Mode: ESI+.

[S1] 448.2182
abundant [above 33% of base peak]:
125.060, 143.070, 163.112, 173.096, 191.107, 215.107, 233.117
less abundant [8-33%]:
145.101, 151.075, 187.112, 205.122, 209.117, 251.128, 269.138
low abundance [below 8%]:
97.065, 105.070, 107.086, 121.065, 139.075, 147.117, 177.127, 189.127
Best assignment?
Likely formula C20H30O10 ([M+NH4]+, ion C20H34NO10+). Elutes at 290 s.
Possible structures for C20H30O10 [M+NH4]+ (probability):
  CC(C=CC(=O)O)=CC=CCC(OC1OC(CO)C(O)C(O)C1O)C(C)CC(=O)O, p=41%
  something else, p=59%
Assigned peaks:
  m/z 97.065 C6H9O+
  m/z 105.070 C8H9+
  m/z 107.086 C8H11+
  m/z 121.065 C8H9O+
  m/z 125.060 C7H9O2+
  m/z 139.075 C8H11O2+
  m/z 143.070 C7H11O3+
  m/z 145.101 C11H13+
  m/z 147.117 C11H15+
  m/z 151.075 C9H11O2+
  m/z 163.112 C11H15O+
  m/z 173.096 C12H13O+
  m/z 177.127 C12H17O+
  m/z 187.112 C13H15O+
  m/z 189.127 C13H17O+
  m/z 191.107 C12H15O2+
  m/z 205.122 C13H17O2+
  m/z 209.117 C12H17O3+
  m/z 215.107 C14H15O2+
  m/z 233.117 C14H17O3+
  m/z 251.128 C14H19O4+
  m/z 269.138 C14H21O5+

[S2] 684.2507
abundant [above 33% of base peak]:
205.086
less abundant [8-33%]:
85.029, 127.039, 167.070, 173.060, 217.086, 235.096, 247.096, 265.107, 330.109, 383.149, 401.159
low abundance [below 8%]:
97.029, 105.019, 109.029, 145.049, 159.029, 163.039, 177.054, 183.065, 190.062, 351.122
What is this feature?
Likely formula C31H38O16 ([M+NH4]+, ion C31H42NO16+). Elutes at 293 s.
Possible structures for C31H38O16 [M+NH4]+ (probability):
  COc1cc(C2OCC3C(c4cc(OC)c(OC5OC(COC(=O)CC(=O)O)C(O)C(O)C5O)c(OC)c4)OCC23)cc(OC)c1O (in silico), p=22%
  something else, p=78%
Assigned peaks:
  m/z 85.029 C4H5O2+
  m/z 97.029 C5H5O2+
  m/z 105.019 C3H5O4+
  m/z 109.029 C6H5O2+
  m/z 127.039 C6H7O3+
  m/z 145.049 C6H9O4+
  m/z 159.029 C6H7O5+
  m/z 163.039 C9H7O3+
  m/z 167.070 C9H11O3+
  m/z 173.060 C11H9O2+
  m/z 177.054 C10H9O3+
  m/z 183.065 C9H11O4+
  m/z 205.086 C12H13O3+
  m/z 217.086 C13H13O3+
  m/z 235.096 C13H15O4+
  m/z 247.096 C14H15O4+
  m/z 265.107 C14H17O5+
  m/z 351.122 C21H19O5+
  m/z 383.149 C22H23O6+

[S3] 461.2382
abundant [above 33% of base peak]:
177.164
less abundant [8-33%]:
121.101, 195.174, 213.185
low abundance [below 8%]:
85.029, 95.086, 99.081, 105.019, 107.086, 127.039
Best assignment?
Composition C22H37O10+; not identified further. Elutes at 298 s.
Assigned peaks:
  m/z 85.029 C4H5O2+
  m/z 95.086 C7H11+
  m/z 99.081 C6H11O+
  m/z 105.019 C3H5O4+
  m/z 107.086 C8H11+
  m/z 121.101 C9H13+
  m/z 127.039 C6H7O3+
  m/z 177.164 C13H21+
  m/z 195.174 C13H23O+
  m/z 213.185 C13H25O2+

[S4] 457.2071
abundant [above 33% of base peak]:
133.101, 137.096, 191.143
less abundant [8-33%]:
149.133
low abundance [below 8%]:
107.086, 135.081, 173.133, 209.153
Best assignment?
Composition C22H33O10+; not identified further. Likely class: Fatty Acyls. Elutes at 300 s.
Assigned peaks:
  m/z 107.086 C8H11+
  m/z 133.101 C10H13+
  m/z 135.081 C9H11O+
  m/z 137.096 C9H13O+
  m/z 149.133 C11H17+
  m/z 173.133 C13H17+
  m/z 191.143 C13H19O+
  m/z 209.153 C13H21O2+

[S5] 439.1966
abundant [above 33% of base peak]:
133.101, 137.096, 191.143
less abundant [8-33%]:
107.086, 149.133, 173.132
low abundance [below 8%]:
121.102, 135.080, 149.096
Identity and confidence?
Composition C22H31O9+; not identified further. Elutes at 300 s.
Assigned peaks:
  m/z 107.086 C8H11+
  m/z 121.102 C9H13+
  m/z 133.101 C10H13+
  m/z 135.080 C9H11O+
  m/z 137.096 C9H13O+
  m/z 149.096 C10H13O+
  m/z 149.133 C11H17+
  m/z 173.132 C13H17+
  m/z 191.143 C13H19O+

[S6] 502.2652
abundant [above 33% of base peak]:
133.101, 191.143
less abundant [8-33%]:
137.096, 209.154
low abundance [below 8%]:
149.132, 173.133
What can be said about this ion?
Likely formula C24H36O10 ([M+NH4]+, ion C24H40NO10+). Likely class: Fatty Acyls. Elutes at 300 s.
Assigned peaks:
  m/z 133.101 C10H13+
  m/z 137.096 C9H13O+
  m/z 149.132 C11H17+
  m/z 173.133 C13H17+
  m/z 191.143 C13H19O+
  m/z 209.154 C13H21O2+

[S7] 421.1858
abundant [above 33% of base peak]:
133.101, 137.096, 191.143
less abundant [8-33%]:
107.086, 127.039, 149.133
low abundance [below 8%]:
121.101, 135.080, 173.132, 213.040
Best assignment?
Composition C22H29O8+; not identified further. Elutes at 301 s.
Assigned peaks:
  m/z 107.086 C8H11+
  m/z 121.101 C9H13+
  m/z 127.039 C6H7O3+
  m/z 133.101 C10H13+
  m/z 135.080 C9H11O+
  m/z 137.096 C9H13O+
  m/z 149.133 C11H17+
  m/z 173.132 C13H17+
  m/z 191.143 C13H19O+
  m/z 213.040 C9H9O6+

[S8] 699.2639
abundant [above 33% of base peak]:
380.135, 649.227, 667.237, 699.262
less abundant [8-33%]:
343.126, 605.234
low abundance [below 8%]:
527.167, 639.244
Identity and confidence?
Likely formula C35H40N4O10 ([M+Na]+, ion C35H40N4NaO10+). Likely class: Tetrapyrroles and derivatives. Elutes at 302 s.
Possible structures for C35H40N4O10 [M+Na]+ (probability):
  Ep-PxB-3, COC(=O)C1C(=O)c2c([nH]c(Cc3[nH]c(C=O)c(C)c3CCO)c2C)C1c1[nH]c(C=C2NC(=O)C(C(O)CO)=C2C)c(C)c1CCC(=O)O (in silico), p=21%
  something else, p=79%
Assigned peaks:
  m/z 343.126 C13H19N4O7+
  m/z 380.135 C18H22NO8+
  m/z 639.244 C33H36N4NaO8+
  m/z 667.237 C34H36N4NaO9+
  m/z 699.262 C35H40N4NaO10+ precursor

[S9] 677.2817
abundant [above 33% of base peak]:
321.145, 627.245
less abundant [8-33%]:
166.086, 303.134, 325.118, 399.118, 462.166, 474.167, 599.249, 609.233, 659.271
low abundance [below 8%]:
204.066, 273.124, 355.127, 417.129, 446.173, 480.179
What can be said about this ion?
Likely formula C35H40N4O10 ([M+H]+, ion C35H41N4O10+). Likely class: Tetrapyrroles and derivatives. Elutes at 302 s.
Assigned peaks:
  m/z 166.086 C9H12NO2+
  m/z 204.066 C11H10NO3+
  m/z 273.124 C15H17N2O3+
  m/z 303.134 C16H19N2O4+
  m/z 321.145 C16H21N2O5+
  m/z 325.118 C18H17N2O4+
  m/z 399.118 C20H19N2O7+
  m/z 417.129 C20H21N2O8+
  m/z 446.173 C25H24N3O5+
  m/z 462.166 C25H24N3O6+
  m/z 474.167 C26H24N3O6+
  m/z 627.245 C34H35N4O8+
  m/z 659.271 C35H39N4O9+

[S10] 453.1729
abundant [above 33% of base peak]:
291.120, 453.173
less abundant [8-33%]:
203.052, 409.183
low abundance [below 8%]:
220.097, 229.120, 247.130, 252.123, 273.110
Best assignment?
Likely formula C20H30O10 ([M+Na]+, ion C20H30NaO10+). Elutes at 302 s.
Assigned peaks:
  m/z 203.052 C6H12NaO6+
  m/z 229.120 C13H18NaO2+
  m/z 247.130 C13H20NaO3+
  m/z 273.110 C14H18NaO4+
  m/z 291.120 C14H20NaO5+
  m/z 409.183 C19H30NaO8+
  m/z 453.173 C20H30NaO10+ precursor

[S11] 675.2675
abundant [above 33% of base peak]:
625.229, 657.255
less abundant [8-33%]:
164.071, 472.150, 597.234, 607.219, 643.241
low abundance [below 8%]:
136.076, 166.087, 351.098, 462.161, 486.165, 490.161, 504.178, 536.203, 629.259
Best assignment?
Likely formula C35H38N4O10 ([M+H]+, ion C35H39N4O10+). Likely class: Tetrapyrroles and derivatives. Elutes at 303 s.
Assigned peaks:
  m/z 136.076 C8H10NO+
  m/z 164.071 C9H10NO2+
  m/z 166.087 C9H12NO2+
  m/z 351.098 C19H15N2O5+
  m/z 472.150 C26H22N3O6+
  m/z 486.165 C27H24N3O6+
  m/z 490.161 C26H24N3O7+
  m/z 504.178 C27H26N3O7+
  m/z 536.203 C28H30N3O8+
  m/z 597.234 C33H33N4O7+
  m/z 607.219 C34H31N4O7+
  m/z 625.229 C34H33N4O8+
  m/z 643.241 C34H35N4O9+
  m/z 657.255 C35H37N4O9+

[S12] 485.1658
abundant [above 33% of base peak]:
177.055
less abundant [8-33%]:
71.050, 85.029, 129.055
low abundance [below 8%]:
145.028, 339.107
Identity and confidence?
Composition C22H29O12+; not identified further. Elutes at 309 s.
Assigned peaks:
  m/z 71.050 C4H7O+
  m/z 85.029 C4H5O2+
  m/z 129.055 C6H9O3+
  m/z 145.028 C9H5O2+
  m/z 177.055 C10H9O3+
  m/z 339.107 C16H19O8+

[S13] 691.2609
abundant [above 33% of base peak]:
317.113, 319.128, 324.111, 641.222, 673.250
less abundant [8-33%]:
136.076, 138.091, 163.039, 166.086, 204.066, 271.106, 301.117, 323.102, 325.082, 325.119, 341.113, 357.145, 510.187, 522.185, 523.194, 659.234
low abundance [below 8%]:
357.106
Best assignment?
Likely formula C35H38N4O11 ([M+H]+, ion C35H39N4O11+). Likely class: Tetrapyrroles and derivatives. Elutes at 310 s.
Assigned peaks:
  m/z 136.076 C8H10NO+
  m/z 138.091 C8H12NO+
  m/z 163.039 C9H7O3+
  m/z 166.086 C9H12NO2+
  m/z 204.066 C11H10NO3+
  m/z 271.106 C12H17NO6+•
  m/z 317.113 C16H17N2O5+
  m/z 319.128 C16H19N2O5+
  m/z 324.111 C18H16N2O4+•
  m/z 325.082 C17H13N2O5+
  m/z 325.119 C18H17N2O4+
  m/z 341.113 C18H17N2O5+
  m/z 357.145 C19H21N2O5+
  m/z 510.187 C26H28N3O8+
  m/z 522.185 C24H30N2O11+•
  m/z 523.194 C24H31N2O11+
  m/z 659.234 C34H35N4O10+
  m/z 673.250 C35H37N4O10+

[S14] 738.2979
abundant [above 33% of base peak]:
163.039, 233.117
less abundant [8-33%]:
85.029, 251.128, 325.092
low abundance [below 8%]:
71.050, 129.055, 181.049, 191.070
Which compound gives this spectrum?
Likely formula C35H44O16 ([M+NH4]+, ion C35H48NO16+). Elutes at 314 s.
Assigned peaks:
  m/z 71.050 C4H7O+
  m/z 85.029 C4H5O2+
  m/z 129.055 C6H9O3+
  m/z 163.039 C9H7O3+
  m/z 181.049 C9H9O4+
  m/z 191.070 C11H11O3+
  m/z 233.117 C14H17O3+
  m/z 251.128 C14H19O4+
  m/z 325.092 C15H17O8+

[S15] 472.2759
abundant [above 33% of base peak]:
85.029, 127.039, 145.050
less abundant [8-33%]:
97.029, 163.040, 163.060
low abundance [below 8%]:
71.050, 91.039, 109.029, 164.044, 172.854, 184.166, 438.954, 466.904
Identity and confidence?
Likely formula C20H38O11 ([M+NH4]+, ion C20H42NO11+). Likely class: Fatty Acyls. Elutes at 316 s.
Possible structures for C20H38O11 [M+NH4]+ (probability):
  CCCCCCCCOC1OC(CO)C(OC2OC(CO)C(O)C(O)C2O)C(O)C1O, p=18%
  something else, p=82%
Assigned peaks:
  m/z 71.050 C4H7O+
  m/z 85.029 C4H5O2+
  m/z 91.039 C3H7O3+
  m/z 97.029 C5H5O2+
  m/z 109.029 C6H5O2+
  m/z 127.039 C6H7O3+
  m/z 145.050 C6H9O4+
  m/z 163.040 C9H7O3+
  m/z 163.060 C6H11O5+

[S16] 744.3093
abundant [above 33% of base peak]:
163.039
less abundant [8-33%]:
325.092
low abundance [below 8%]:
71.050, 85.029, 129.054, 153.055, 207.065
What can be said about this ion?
Likely formula C34H46O17 ([M+NH4]+, ion C34H50NO17+). Elutes at 321 s.
Assigned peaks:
  m/z 71.050 C4H7O+
  m/z 85.029 C4H5O2+
  m/z 129.054 C6H9O3+
  m/z 153.055 C8H9O3+
  m/z 163.039 C9H7O3+
  m/z 207.065 C11H11O4+
  m/z 325.092 C15H17O8+

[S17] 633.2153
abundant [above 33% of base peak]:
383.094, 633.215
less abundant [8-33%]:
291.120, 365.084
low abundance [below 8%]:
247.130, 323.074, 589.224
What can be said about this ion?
Likely formula C29H38O14 ([M+Na]+, ion C29H38NaO14+). Elutes at 323 s.
Assigned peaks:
  m/z 291.120 C14H20NaO5+
  m/z 323.074 C13H16NaO8+
  m/z 365.084 C15H18NaO9+
  m/z 383.094 C15H20NaO10+
  m/z 633.215 C29H38NaO14+ precursor

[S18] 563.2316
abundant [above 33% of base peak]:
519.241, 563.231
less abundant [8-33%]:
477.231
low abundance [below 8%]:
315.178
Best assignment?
Likely formula C23H40O14 ([M+Na]+, ion C23H40NaO14+). Another ion of the same compound would help confirm this. Elutes at 327 s.
Assigned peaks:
  m/z 315.178 C14H28NaO6+
  m/z 477.231 C20H38NaO11+
  m/z 519.241 C22H40NaO12+
  m/z 563.231 C23H40NaO14+ precursor

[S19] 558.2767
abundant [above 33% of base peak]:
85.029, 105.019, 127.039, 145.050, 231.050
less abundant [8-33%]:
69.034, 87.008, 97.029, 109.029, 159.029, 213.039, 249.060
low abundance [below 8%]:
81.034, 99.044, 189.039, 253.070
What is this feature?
Likely formula C23H40O14 ([M+NH4]+, ion C23H44NO14+). Elutes at 328 s.
Assigned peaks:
  m/z 69.034 C4H5O+
  m/z 81.034 C5H5O+
  m/z 85.029 C4H5O2+
  m/z 87.008 C3H3O3+
  m/z 97.029 C5H5O2+
  m/z 99.044 C5H7O2+
  m/z 105.019 C3H5O4+
  m/z 109.029 C6H5O2+
  m/z 127.039 C6H7O3+
  m/z 145.050 C6H9O4+
  m/z 159.029 C6H7O5+
  m/z 189.039 C7H9O6+
  m/z 213.039 C9H9O6+
  m/z 231.050 C9H11O7+
  m/z 253.070 C12H13O6+

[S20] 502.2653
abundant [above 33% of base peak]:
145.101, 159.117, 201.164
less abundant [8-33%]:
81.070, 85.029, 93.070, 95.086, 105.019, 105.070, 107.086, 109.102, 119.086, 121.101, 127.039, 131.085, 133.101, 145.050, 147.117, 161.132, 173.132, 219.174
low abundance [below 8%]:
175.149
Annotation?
Likely formula C24H36O10 ([M+NH4]+, ion C24H40NO10+). Elutes at 328 s.
Assigned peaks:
  m/z 81.070 C6H9+
  m/z 85.029 C4H5O2+
  m/z 93.070 C7H9+
  m/z 95.086 C7H11+
  m/z 105.019 C3H5O4+
  m/z 105.070 C8H9+
  m/z 107.086 C8H11+
  m/z 109.102 C8H13+
  m/z 119.086 C9H11+
  m/z 121.101 C9H13+
  m/z 127.039 C6H7O3+
  m/z 131.085 C10H11+
  m/z 133.101 C10H13+
  m/z 145.050 C6H9O4+
  m/z 145.101 C11H13+
  m/z 147.117 C11H15+
  m/z 159.117 C12H15+
  m/z 161.132 C12H17+
  m/z 173.132 C13H17+
  m/z 175.149 C13H19+
  m/z 201.164 C15H21+
  m/z 219.174 C15H23O+

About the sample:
Source: Acanthus mollis
Mass spectrometer: Orbitrap Fusion
Material: leaf
Setting: botanical garden, adult live plants
Title: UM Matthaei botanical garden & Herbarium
Tags: Plant peptides
Repository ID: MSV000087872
